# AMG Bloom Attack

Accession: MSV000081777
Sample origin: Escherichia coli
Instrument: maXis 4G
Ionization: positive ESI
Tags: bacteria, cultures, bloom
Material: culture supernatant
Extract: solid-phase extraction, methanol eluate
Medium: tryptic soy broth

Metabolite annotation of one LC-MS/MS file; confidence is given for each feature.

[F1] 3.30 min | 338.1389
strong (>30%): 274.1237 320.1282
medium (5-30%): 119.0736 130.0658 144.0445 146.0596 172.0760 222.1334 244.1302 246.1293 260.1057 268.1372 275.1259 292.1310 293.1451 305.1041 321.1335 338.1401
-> Ion formula C20H20NO4+; adduct and structure open. Estimated probability 0.98.
Peak formulas, by exact mass: 130.0658 = C9H8N+; 144.0445 = C9H6NO+; 146.0596 = C9H8NO+; 172.0760 = C11H10NO+; 260.1057 = C18H14NO+; 274.1237 = C19H16NO+; 292.1310 = C19H18NO2+; 320.1282 = C20H18NO3+; 338.1401 = precursor

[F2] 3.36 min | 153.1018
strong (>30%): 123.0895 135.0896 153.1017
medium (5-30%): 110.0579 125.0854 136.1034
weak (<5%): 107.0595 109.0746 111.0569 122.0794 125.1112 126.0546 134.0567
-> Likely formula C8H12N2O ([M+H]+, ion C8H13N2O+). Estimated probability 0.92.
Peak formulas, by exact mass: 107.0595 = C6H7N2+; 109.0746 = C6H9N2+; 110.0579 = C6H8NO+; 123.0895 = C7H11N2+; 135.0896 = C8H11N2+; 153.1017 = precursor
Ranked candidates for C8H12N2O [M+H]+: 2-(3,6-dimethylpyrazin-2-yl)ethanol, Cc1cnc(C)c(CCO)n1 (30%); 2-(5,6-dimethylpyrazin-2-yl)ethanol, Cc1ncc(CCO)nc1C (7%); Cc1cnc(CCO)c(C)n1 (in silico) (6%); not listed (57%)

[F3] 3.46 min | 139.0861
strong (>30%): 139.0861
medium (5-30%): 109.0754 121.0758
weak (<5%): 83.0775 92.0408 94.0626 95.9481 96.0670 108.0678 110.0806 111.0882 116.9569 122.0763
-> Likely formula C7H10N2O ([M+H]+, ion C7H11N2O+). Estimated probability 0.92.
Peak formulas, by exact mass: 109.0754 = C6H9N2+; 121.0758 = C7H9N2+; 139.0861 = precursor
Ranked candidates for C7H10N2O [M+H]+: 2-(3-methylpyrazin-2-yl)ethanol, Cc1nccnc1CCO (23%); 2-(6-methylpyrazin-2-yl)ethanol, Cc1cncc(CCO)n1 (21%); 2-(5-methylpyrazin-2-yl)ethanol, Cc1cnc(CCO)cn1 (5%); 3-(2-methyl-1H-imidazol-5-yl)prop-2-en-1-ol, Cc1ncc(C=CCO)[nH]1 (3%); not listed (48%)

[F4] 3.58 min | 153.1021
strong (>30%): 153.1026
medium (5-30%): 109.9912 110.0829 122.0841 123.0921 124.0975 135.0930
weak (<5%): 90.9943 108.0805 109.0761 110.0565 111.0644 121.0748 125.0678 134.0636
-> Likely formula C8H12N2O ([M+H]+, ion C8H13N2O+). Estimated probability 0.92.
Peak formulas, by exact mass: 108.0805 = C7H10N+; 109.0761 = C6H9N2+; 121.0748 = C7H9N2+; 123.0921 = C7H11N2+; 153.1026 = precursor
Ranked candidates for C8H12N2O [M+H]+: 2-(3,6-dimethylpyrazin-2-yl)ethanol, Cc1cnc(C)c(CCO)n1 (30%); 2-(5,6-dimethylpyrazin-2-yl)ethanol, Cc1ncc(CCO)nc1C (7%); Cc1cnc(CCO)c(C)n1 (in silico) (6%); not listed (57%)

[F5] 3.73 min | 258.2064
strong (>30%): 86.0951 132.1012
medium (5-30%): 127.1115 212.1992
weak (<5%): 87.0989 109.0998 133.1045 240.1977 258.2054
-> Likely formula C14H27NO3 ([M+H]+, ion C14H28NO3+). Likely class: Carboxylic acids and derivatives. Estimated probability 1.00.
Peak formulas, by exact mass: 86.0951 = C5H12N+; 109.0998 = C8H13+; 127.1115 = C8H15O+; 132.1012 = C6H14NO2+; 212.1992 = C13H26NO+; 258.2054 = precursor
Ranked candidates for C14H27NO3 [M+H]+: Leu-C8:0, CCCCCCCC(=O)NC(CC(C)C)C(=O)O (14%); 3-methyl-2-(octanoylamino)pentanoic acid, CCCCCCCC(=O)NC(C(=O)O)C(C)CC (in silico) (6%); not listed (80%)

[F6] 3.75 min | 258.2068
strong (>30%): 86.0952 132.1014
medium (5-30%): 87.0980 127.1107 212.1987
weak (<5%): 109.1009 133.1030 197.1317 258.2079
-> Likely formula C14H27NO3 ([M+H]+, ion C14H28NO3+). Likely class: Carboxylic acids and derivatives. Estimated probability 1.00.
Peak formulas, by exact mass: 86.0952 = C5H12N+; 127.1107 = C8H15O+; 132.1014 = C6H14NO2+; 212.1987 = C13H26NO+
Ranked candidates for C14H27NO3 [M+H]+: Leu-C8:0, CCCCCCCC(=O)NC(CC(C)C)C(=O)O (14%); 3-methyl-2-(octanoylamino)pentanoic acid, CCCCCCCC(=O)NC(C(=O)O)C(C)CC (in silico) (6%); not listed (80%)

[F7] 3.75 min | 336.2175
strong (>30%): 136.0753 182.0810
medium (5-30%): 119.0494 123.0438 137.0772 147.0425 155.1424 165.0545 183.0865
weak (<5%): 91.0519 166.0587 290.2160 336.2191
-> C19H29NO4, seen as [M+H]+. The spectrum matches C10:0 N-Acyl Tyrosine, CCCCCCCCCC(=O)NC(Cc1ccc(O)cc1)C(=O)O (MSI level 2). (Organic acids and derivatives > Carboxylic acids and derivatives).
Peak formulas, by exact mass: 119.0494 = C8H7O+; 123.0438 = C7H7O2+; 136.0753 = C8H10NO+ tyrosine immonium; 147.0425 = C9H7O2+; 155.1424 = C10H19O+; 165.0545 = C9H9O3+; 182.0810 = C9H12NO3+

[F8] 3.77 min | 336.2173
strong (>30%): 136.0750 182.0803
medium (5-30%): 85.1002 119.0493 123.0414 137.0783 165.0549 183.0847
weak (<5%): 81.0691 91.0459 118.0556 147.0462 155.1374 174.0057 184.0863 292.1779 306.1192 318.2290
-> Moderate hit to C10:0 N-Acyl Tyrosine, CCCCCCCCCC(=O)NC(Cc1ccc(O)cc1)C(=O)O; C19H29NO4 as [M+H]+. The formula is firmer than the structure.
Peak formulas, by exact mass: 81.0691 = C6H9+; 85.1002 = C6H13+; 119.0493 = C8H7O+; 136.0750 = C8H10NO+; 165.0549 = C9H9O3+; 182.0803 = C9H12NO3+

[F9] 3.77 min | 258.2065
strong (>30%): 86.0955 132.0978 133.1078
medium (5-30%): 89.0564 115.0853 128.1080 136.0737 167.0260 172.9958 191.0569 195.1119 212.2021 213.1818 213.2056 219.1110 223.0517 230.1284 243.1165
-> Likely formula C14H27NO3 ([M+H]+, ion C14H28NO3+). Likely class: Carboxylic acids and derivatives. Estimated probability 0.92.
Peak formulas, by exact mass: 86.0955 = C5H12N+; 136.0737 = C8H10NO+; 213.1818 = C13H25O2+
Ranked candidates for C14H27NO3 [M+H]+: Leu-C8:0, CCCCCCCC(=O)NC(CC(C)C)C(=O)O (10%); not listed (90%)

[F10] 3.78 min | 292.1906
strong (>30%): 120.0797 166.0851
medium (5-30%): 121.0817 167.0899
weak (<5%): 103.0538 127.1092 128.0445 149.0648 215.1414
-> C17H25NO3, seen as [M+H]+. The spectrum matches Phe-C8:0, C(=O)(CCCCCCC)NC(Cc1ccccc1)C(=O)O (MSI level 2). No standard was run, so an isomer is possible.
Peak formulas, by exact mass: 103.0538 = C8H7+; 120.0797 = C8H10N+ phenylalanine immonium; 166.0851 = C9H12NO2+

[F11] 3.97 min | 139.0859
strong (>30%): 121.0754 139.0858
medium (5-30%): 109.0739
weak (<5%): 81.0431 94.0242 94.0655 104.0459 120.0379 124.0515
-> Likely formula C7H10N2O ([M+H]+, ion C7H11N2O+). Estimated probability 0.91.
Peak formulas, by exact mass: 81.0431 = C4H5N2+; 94.0655 = C6H8N+; 109.0739 = C6H9N2+; 121.0754 = C7H9N2+; 139.0858 = precursor
Ranked candidates for C7H10N2O [M+H]+: 2-(3-methylpyrazin-2-yl)ethanol, Cc1nccnc1CCO (23%); 2-(6-methylpyrazin-2-yl)ethanol, Cc1cncc(CCO)n1 (21%); 2-(5-methylpyrazin-2-yl)ethanol, Cc1cnc(CCO)cn1 (5%); 3-(2-methyl-1H-imidazol-5-yl)prop-2-en-1-ol, Cc1ncc(C=CCO)[nH]1 (3%); not listed (48%)

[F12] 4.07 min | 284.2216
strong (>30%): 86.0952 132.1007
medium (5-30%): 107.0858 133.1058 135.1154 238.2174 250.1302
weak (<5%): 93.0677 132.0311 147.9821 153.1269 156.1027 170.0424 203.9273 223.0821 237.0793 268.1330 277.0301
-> Ion formula C16H30NO3+; adduct and structure open. Likely class: Carboxylic acids and derivatives. Estimated probability 1.00.
Peak formulas, by exact mass: 86.0952 = C5H12N+; 93.0677 = C7H9+; 107.0858 = C8H11+; 132.1007 = C6H14NO2+; 135.1154 = C10H15+; 238.2174 = C15H28NO+

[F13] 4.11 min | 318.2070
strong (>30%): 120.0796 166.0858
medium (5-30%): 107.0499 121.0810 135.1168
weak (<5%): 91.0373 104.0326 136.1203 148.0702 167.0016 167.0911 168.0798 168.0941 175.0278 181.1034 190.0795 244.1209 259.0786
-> Ion formula C19H28NO3+; adduct and structure open. Likely class: Carboxylic acids and derivatives. Estimated probability 1.00.
Peak formulas, by exact mass: 107.0499 = C7H7O+; 120.0796 = C8H10N+; 135.1168 = C10H15+; 166.0858 = C9H12NO2+

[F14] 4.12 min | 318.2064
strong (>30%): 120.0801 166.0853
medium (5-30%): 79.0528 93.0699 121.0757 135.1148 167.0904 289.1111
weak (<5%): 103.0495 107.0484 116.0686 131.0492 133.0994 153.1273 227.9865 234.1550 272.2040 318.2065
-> Ion formula C19H28NO3+; adduct and structure open. Estimated probability 1.00.
Peak formulas, by exact mass: 79.0528 = C6H7+; 93.0699 = C7H9+; 120.0801 = C8H10N+; 135.1148 = C10H15+; 166.0853 = C9H12NO2+; 318.2065 = precursor

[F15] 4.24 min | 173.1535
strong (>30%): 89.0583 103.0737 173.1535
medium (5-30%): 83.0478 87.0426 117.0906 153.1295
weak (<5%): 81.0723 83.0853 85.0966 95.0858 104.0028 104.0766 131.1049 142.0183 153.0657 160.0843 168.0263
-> Likely formula C10H20O2 ([M+H]+, ion C10H21O2+). Estimated probability 0.99.
Peak formulas, by exact mass: 83.0478 = C5H7O+; 83.0853 = C6H11+; 87.0426 = C4H7O2+; 95.0858 = C7H11+; 103.0737 = C5H11O2+; 117.0906 = C6H13O2+; 131.1049 = C7H15O2+; 173.1535 = precursor
Ranked candidates for C10H20O2 [M+H]+: Capric acid, CCCCCCCCCC(=O)O (30%); Methyl nonanoate, CCCCCCCCC(=O)OC (24%); methyl 5,6-dimethylheptanoate, COC(=O)CCCC(C)C(C)C (4%); not listed (42%)

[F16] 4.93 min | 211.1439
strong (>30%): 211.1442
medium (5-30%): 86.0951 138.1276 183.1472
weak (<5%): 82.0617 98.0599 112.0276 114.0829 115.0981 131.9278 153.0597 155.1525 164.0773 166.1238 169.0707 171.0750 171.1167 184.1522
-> Ion formula C11H19N2O2+; adduct and structure open. Estimated probability 0.98.
Peak formulas, by exact mass: 86.0951 = C5H12N+; 98.0599 = C5H8NO+; 138.1276 = C9H16N+; 155.1525 = C9H19N2+; 183.1472 = C10H19N2O+; 211.1442 = precursor
Ranked candidates for C11H18N2O2 [M+H]+: Cyclo(proline-leucine), CC(C)CC1NC(=O)C2CCCN2C1=O (22%); CCCCC1NC(=O)C2CCCN2C1=O (5%); not listed (73%)

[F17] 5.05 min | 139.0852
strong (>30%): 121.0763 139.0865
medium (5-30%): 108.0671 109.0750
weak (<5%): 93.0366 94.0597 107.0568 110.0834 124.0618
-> Likely formula C7H10N2O ([M+H]+, ion C7H11N2O+). Estimated probability 0.91.
Peak formulas, by exact mass: 109.0750 = C6H9N2+; 121.0763 = C7H9N2+; 139.0865 = precursor
Ranked candidates for C7H10N2O [M+H]+: 2-(3-methylpyrazin-2-yl)ethanol, Cc1nccnc1CCO (23%); 2-(6-methylpyrazin-2-yl)ethanol, Cc1cncc(CCO)n1 (21%); 2-(5-methylpyrazin-2-yl)ethanol, Cc1cnc(CCO)cn1 (5%); 3-(2-methyl-1H-imidazol-5-yl)prop-2-en-1-ol, Cc1ncc(C=CCO)[nH]1 (3%); not listed (48%)

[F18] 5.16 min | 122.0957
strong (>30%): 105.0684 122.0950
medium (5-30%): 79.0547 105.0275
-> Ion formula C8H12N+; adduct and structure open. Estimated probability 0.98.
Peak formulas, by exact mass: 79.0547 = C6H7+; 105.0684 = C8H9+; 122.0950 = precursor

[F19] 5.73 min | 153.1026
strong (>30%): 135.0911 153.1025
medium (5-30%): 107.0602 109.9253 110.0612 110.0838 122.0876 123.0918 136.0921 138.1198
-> Likely formula C8H12N2O ([M+H]+, ion C8H13N2O+). Estimated probability 0.92.
Peak formulas, by exact mass: 107.0602 = C6H7N2+; 123.0918 = C7H11N2+; 135.0911 = C8H11N2+; 153.1025 = precursor
Ranked candidates for C8H12N2O [M+H]+: 2-(3,6-dimethylpyrazin-2-yl)ethanol, Cc1cnc(C)c(CCO)n1 (30%); 2-(5,6-dimethylpyrazin-2-yl)ethanol, Cc1ncc(CCO)nc1C (7%); Cc1cnc(CCO)c(C)n1 (in silico) (6%); not listed (57%)

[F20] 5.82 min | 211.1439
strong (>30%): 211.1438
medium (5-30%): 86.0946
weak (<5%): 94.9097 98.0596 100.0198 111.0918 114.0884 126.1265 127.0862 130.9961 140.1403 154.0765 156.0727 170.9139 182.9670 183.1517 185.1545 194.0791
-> Ion formula C11H19N2O2+; adduct and structure open. Estimated probability 0.92.
Peak formulas, by exact mass: 86.0946 = C5H12N+; 98.0596 = C5H8NO+; 111.0918 = C6H11N2+; 126.1265 = C8H16N+; 127.0862 = C6H11N2O+; 211.1438 = precursor
Ranked candidates for C11H18N2O2 [M+H]+: Cyclo(proline-leucine), CC(C)CC1NC(=O)C2CCCN2C1=O (9%); CCCCC1NC(=O)C2CCCN2C1=O (9%); not listed (82%)

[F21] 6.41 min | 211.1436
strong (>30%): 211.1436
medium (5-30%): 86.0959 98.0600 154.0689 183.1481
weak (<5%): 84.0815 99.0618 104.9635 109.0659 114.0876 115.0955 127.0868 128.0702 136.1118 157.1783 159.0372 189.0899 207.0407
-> Ion formula C11H19N2O2+; adduct and structure open. Likely class: Carboxylic acids and derivatives. Estimated probability 0.96.
Peak formulas, by exact mass: 84.0815 = C5H10N+; 86.0959 = C5H12N+; 98.0600 = C5H8NO+; 127.0868 = C6H11N2O+; 128.0702 = C6H10NO2+; 136.1118 = C9H14N+; 183.1481 = C10H19N2O+; 211.1436 = precursor
Ranked candidates for C11H18N2O2 [M+H]+: Cyclo(proline-leucine), CC(C)CC1NC(=O)C2CCCN2C1=O (13%); CCCCC1NC(=O)C2CCCN2C1=O (4%); not listed (83%)

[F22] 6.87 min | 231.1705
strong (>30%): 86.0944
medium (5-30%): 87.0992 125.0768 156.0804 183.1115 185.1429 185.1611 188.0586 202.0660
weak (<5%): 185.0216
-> Likely formula C11H22N2O3 ([M+H]+, ion C11H23N2O3+). Estimated probability 0.94.
Peak formulas, by exact mass: 86.0944 = C5H12N+; 183.1115 = C9H15N2O2+
Ranked candidates for C11H22N2O3 [M+H]+: Leucylvaline, CC(C)CC(N)C(=O)NC(C(=O)O)C(C)C (15%); not listed (85%)

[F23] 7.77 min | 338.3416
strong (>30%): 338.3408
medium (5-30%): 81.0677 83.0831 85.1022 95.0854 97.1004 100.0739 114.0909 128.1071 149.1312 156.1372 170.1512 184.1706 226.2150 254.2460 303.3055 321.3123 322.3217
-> Likely formula C22H43NO ([M+H]+, ion C22H44NO+). Likely class: Fatty Acyls. Estimated probability 0.96.
Peak formulas, by exact mass: 85.1022 = C6H13+; 95.0854 = C7H11+; 97.1004 = C7H13+; 100.0739 = C5H10NO+; 114.0909 = C6H12NO+; 128.1071 = C7H14NO+; 149.1312 = C11H17+; 156.1372 = C9H18NO+; 170.1512 = C10H20NO+; 226.2150 = C14H28NO+; 254.2460 = C16H32NO+; 303.3055 = C22H39+; 321.3123 = C22H41O+; 338.3408 = precursor

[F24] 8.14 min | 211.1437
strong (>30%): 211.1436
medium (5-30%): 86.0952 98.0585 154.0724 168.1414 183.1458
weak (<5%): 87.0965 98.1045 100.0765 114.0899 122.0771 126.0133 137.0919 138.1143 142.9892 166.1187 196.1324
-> Ion formula C11H19N2O2+; adduct and structure open. Likely class: Carboxylic acids and derivatives. Estimated probability 0.98.
Peak formulas, by exact mass: 86.0952 = C5H12N+; 98.0585 = C5H8NO+; 100.0765 = C5H10NO+; 114.0899 = C6H12NO+; 211.1436 = precursor
Ranked candidates for C11H18N2O2 [M+H]+: Cyclo(proline-leucine), CC(C)CC1NC(=O)C2CCCN2C1=O (34%); CCCCC1NC(=O)C2CCCN2C1=O (4%); not listed (62%)

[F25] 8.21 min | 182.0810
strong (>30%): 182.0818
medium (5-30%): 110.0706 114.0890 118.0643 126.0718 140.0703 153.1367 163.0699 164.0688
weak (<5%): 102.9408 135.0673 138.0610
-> Likely formula C9H11NO3 ([M+H]+, ion C9H12NO3+). Estimated probability 0.90.
Peak formulas, by exact mass: 118.0643 = C8H8N+; 140.0703 = C7H10NO2+; 164.0688 = C9H10NO2+; 182.0818 = precursor
Ranked candidates for C9H11NO3 [M+H]+: O=C(O)CCC(O)c1cccnc1 (27%); 2-acetyl-8-hydroxy-6,7-dihydro-5H-pyrrolizin-3-one, CC(=O)C1=CC2(O)CCCN2C1=O (10%); 7-oxo-2,3,5,6-tetrahydro-1H-indolizine-8-carboxylic acid, O=C(O)C1=C2CCCN2CCC1=O (6%); not listed (57%)

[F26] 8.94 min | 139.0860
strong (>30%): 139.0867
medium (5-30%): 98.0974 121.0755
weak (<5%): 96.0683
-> Likely formula C7H10N2O ([M+H]+, ion C7H11N2O+). Estimated probability 0.92.
Peak formulas, by exact mass: 121.0755 = C7H9N2+; 139.0867 = precursor
Ranked candidates for C7H10N2O [M+H]+: (4-amino-5-methyl-3-pyridinyl)methanol, Cc1cncc(CO)c1N (28%); (5-cyclopropyl-1H-imidazol-2-yl)methanol, OCc1ncc(C2CC2)[nH]1 (6%); not listed (66%)

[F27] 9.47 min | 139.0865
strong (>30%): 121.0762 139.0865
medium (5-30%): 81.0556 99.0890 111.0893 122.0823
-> Likely formula C7H10N2O ([M+H]+, ion C7H11N2O+). Estimated probability 0.92.
Peak formulas, by exact mass: 111.0893 = C6H11N2+; 121.0762 = C7H9N2+; 139.0865 = precursor
Ranked candidates for C7H10N2O [M+H]+: 1-hydroxy-2,6-dimethylpyridin-4-imine, Cc1cc(=N)cc(C)n1O (30%); N-(1,3-dimethyl-2-pyridinylidene)hydroxylamine, Cc1cccn(C)c1=NO (6%); NC1=CC(O)C2CC=CN12 (in silico) (3%); not listed (61%)

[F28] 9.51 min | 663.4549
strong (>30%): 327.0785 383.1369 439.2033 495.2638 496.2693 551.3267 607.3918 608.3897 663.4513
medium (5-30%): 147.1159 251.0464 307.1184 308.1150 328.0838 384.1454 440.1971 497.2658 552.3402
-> Level 3: C42H63O4P | [M+H]+ | Tris(2,4-di-tert-butylphenyl)phosphate or isomer | CC(C)(C)c1ccc(OP(=O)(Oc2ccc(C(C)(C)C)cc2C(C)(C)C)Oc2ccc(C(C)(C)C)cc2C(C)(C)C)c(C(C)(C)C)c1. Class: Organic phosphoric acids and derivatives.
Peak formulas, by exact mass: 383.1369 = C22H24O4P+; 439.2033 = C26H32O4P+; 495.2638 = C30H40O4P+; 551.3267 = C34H48O4P+; 607.3918 = C38H56O4P+; 663.4513 = precursor

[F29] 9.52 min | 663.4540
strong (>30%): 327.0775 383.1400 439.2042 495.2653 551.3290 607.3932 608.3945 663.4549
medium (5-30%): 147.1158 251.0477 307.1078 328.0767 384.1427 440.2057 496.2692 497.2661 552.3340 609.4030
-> C42H63O4P, seen as [M+H]+. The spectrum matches Tris(2,4-di-tert-butylphenyl)phosphate, CC(C)(C)c1ccc(OP(=O)(Oc2ccc(C(C)(C)C)cc2C(C)(C)C)Oc2ccc(C(C)(C)C)cc2C(C)(C)C)c(C(C)(C)C)c1 (MSI level 2). Isomers are not excluded.
Peak formulas, by exact mass: 383.1400 = C22H24O4P+; 439.2042 = C26H32O4P+; 495.2653 = C30H40O4P+; 551.3290 = C34H48O4P+; 607.3932 = C38H56O4P+; 609.4030 = C38H58O4P+; 663.4549 = precursor
